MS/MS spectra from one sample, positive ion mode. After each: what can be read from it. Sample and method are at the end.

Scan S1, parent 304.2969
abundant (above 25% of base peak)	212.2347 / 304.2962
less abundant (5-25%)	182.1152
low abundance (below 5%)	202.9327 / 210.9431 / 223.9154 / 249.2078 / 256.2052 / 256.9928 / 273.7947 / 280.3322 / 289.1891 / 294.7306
The ion is C21H38N+. Likely class: Benzene and substituted derivatives. tR 13.5 min.
Peaks: m/z 212.2347 C14H30N+ loss of C7H8 | m/z 304.2962 precursor

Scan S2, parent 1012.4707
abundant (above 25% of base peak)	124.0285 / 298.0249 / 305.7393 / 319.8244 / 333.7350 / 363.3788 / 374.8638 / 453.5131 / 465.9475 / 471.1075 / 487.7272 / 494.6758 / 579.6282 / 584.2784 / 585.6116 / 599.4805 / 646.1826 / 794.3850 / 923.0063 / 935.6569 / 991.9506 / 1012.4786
Unassigned. tR 13.9 min.

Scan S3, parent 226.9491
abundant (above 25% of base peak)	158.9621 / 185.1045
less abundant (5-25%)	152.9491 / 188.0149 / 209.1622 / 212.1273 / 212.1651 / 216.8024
No annotation. tR 13.7 min.

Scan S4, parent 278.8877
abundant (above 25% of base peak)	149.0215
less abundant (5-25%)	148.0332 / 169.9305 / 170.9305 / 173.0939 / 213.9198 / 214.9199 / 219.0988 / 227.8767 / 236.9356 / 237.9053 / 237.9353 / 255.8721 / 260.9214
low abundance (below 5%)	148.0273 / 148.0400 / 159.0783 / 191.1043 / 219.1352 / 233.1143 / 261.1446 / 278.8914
No confident match or formula. tR 14.0 min.

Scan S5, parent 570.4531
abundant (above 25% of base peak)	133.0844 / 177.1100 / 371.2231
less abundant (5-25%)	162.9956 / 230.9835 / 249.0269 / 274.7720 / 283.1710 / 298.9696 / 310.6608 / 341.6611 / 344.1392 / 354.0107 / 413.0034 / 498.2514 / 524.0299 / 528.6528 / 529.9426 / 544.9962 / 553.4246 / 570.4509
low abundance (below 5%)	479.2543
No annotation. tR 13.7 min.

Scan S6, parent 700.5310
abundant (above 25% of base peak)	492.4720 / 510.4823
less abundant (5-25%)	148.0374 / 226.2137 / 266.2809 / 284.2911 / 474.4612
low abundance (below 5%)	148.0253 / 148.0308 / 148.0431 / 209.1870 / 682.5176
Unassigned. tR 13.6 min.

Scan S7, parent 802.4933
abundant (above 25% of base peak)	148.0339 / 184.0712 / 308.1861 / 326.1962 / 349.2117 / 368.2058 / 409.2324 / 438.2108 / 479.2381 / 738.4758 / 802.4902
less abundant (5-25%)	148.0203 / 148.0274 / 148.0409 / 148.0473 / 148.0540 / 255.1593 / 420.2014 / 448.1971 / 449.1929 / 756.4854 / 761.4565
Not annotated. tR 13.9 min.

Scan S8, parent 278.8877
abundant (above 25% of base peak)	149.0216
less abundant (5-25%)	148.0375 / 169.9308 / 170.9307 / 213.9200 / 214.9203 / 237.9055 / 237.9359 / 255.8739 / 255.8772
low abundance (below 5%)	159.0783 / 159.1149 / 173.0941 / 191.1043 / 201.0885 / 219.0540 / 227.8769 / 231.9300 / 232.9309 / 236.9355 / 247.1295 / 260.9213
No confident match or formula. tR 14.1 min.

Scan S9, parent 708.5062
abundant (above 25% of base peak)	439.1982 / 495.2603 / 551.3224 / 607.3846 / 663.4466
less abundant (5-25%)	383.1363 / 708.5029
No confident match or formula. tR 13.3 min.

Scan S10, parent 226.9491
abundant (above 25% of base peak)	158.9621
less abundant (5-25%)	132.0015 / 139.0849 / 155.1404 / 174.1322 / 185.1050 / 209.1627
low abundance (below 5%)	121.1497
No annotation. tR 13.8 min.

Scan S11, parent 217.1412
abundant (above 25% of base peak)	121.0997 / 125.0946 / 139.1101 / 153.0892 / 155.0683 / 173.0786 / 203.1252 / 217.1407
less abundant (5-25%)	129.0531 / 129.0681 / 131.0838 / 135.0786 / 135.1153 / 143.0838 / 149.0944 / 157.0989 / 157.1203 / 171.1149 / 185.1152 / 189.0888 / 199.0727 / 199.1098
Likely formula C11H20O4 ([M+H]+, ion C11H21O4+). tR 14.9 min.
Peaks: m/z 121.0997 C9H13+ loss of C2H8O4 | m/z 125.0946 C8H13O+ loss of C3H8O3 | m/z 129.0531 C6H9O3+ loss of C5H12O | m/z 129.0681 C10H9+ loss of CH12O4 | m/z 131.0838 C10H11+ loss of CH10O4 | m/z 135.0786 C9H11O+ loss of C2H10O3 | m/z 135.1153 C10H15+ loss of CH6O4 | m/z 139.1101 C9H15O+ loss of C2H6O3 | m/z 149.0944 C10H13O+ loss of CH8O3 | m/z 153.0892 C9H13O2+ loss of C2H8O2 | m/z 155.0683 C8H11O3+ loss of C3H10O | m/z 157.1203 C9H17O2+ loss of C2H4O2 | m/z 173.0786 C8H13O4+ loss of C3H8 | m/z 185.1152 C10H17O3+ loss of CH4O | m/z 203.1252 C10H19O4+ loss of CH2 | m/z 217.1407 precursor

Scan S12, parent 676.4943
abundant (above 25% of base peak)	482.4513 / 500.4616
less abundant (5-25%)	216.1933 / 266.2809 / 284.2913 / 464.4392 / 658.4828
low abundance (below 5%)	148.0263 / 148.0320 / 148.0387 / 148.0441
Likely formula C36H69NO10 ([M+H]+, ion C36H70NO10+). tR 13.4 min.
Peaks: m/z 216.1933 C12H26NO2+ | m/z 266.2809 C18H36N+ | m/z 284.2913 C18H38NO+ | m/z 482.4513 C30H60NO3+ loss of C6H10O7 | m/z 500.4616 C30H62NO4+ loss of C6H8O6 | m/z 658.4828 C36H68NO9+ loss of H2O
Possible structures for C36H69NO10 [M+H]+ (probability): 19% CCCCCCCCCCCCCCCC(O)C(COC1OC(C(=O)O)C(O)C(O)C1O)NC(=O)C(O)CCCCCCCCCC (in silico) | 81% something else

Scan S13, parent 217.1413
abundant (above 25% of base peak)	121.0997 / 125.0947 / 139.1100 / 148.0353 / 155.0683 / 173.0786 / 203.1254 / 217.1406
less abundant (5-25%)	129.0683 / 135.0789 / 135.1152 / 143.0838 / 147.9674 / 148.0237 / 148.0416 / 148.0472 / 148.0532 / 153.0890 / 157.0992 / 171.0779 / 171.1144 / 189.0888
Likely formula C11H20O4 ([M+H]+, ion C11H21O4+). tR 14.3 min.
Peaks: m/z 121.0997 C9H13+ loss of C2H8O4 | m/z 125.0947 C8H13O+ loss of C3H8O3 | m/z 129.0683 C10H9+ loss of CH12O4 | m/z 135.0789 C9H11O+ loss of C2H10O3 | m/z 135.1152 C10H15+ loss of CH6O4 | m/z 139.1100 C9H15O+ loss of C2H6O3 | m/z 153.0890 C9H13O2+ loss of C2H8O2 | m/z 155.0683 C8H11O3+ loss of C3H10O | m/z 173.0786 C8H13O4+ loss of C3H8 | m/z 203.1254 C10H19O4+ loss of CH2 | m/z 217.1406 precursor

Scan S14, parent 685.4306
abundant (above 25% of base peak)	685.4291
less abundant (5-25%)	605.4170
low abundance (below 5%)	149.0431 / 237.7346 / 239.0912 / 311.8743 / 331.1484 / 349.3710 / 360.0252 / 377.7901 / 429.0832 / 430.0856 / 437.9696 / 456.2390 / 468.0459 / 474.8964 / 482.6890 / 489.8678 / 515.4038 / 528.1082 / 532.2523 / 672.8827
Not annotated. tR 13.7 min.

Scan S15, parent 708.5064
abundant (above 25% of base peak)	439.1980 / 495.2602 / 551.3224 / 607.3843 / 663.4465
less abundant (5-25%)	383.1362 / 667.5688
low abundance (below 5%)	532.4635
Not annotated. tR 13.4 min.

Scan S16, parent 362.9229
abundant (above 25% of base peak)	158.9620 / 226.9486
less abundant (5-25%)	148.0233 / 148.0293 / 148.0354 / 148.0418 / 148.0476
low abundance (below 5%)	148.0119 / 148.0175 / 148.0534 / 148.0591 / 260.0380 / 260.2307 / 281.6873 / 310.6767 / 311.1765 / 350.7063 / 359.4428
Unknown. tR 13.7 min.

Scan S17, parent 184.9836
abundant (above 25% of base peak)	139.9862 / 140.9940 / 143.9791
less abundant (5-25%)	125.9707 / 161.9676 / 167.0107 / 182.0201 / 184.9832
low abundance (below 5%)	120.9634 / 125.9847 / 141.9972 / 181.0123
Unknown. tR 13.9 min.

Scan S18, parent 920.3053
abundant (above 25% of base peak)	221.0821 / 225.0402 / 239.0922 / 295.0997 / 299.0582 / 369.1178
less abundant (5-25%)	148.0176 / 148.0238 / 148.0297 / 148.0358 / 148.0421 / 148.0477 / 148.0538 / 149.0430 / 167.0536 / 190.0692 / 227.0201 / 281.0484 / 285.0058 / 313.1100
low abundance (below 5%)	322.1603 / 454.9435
Not annotated. tR 13.5 min.

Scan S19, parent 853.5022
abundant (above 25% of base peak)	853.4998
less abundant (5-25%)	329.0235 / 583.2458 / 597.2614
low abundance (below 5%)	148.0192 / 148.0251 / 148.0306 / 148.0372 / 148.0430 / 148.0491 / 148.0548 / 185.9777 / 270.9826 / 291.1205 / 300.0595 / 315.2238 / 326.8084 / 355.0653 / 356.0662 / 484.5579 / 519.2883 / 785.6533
Not annotated. tR 13.8 min.

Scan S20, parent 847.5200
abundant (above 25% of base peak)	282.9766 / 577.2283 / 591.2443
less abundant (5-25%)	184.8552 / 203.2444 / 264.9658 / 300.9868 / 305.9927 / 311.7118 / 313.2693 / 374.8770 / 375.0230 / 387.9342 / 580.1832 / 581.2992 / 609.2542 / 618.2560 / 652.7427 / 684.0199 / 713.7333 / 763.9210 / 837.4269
Not annotated. tR 13.9 min.

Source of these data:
Acquired on: Orbitrap Fusion
Preparation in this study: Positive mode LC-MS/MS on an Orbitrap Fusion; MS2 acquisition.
Method: positive mode, MS2, Orbitrap Fusion
Study: DOM Interlab-LCMS 2021 - lab20
Accession: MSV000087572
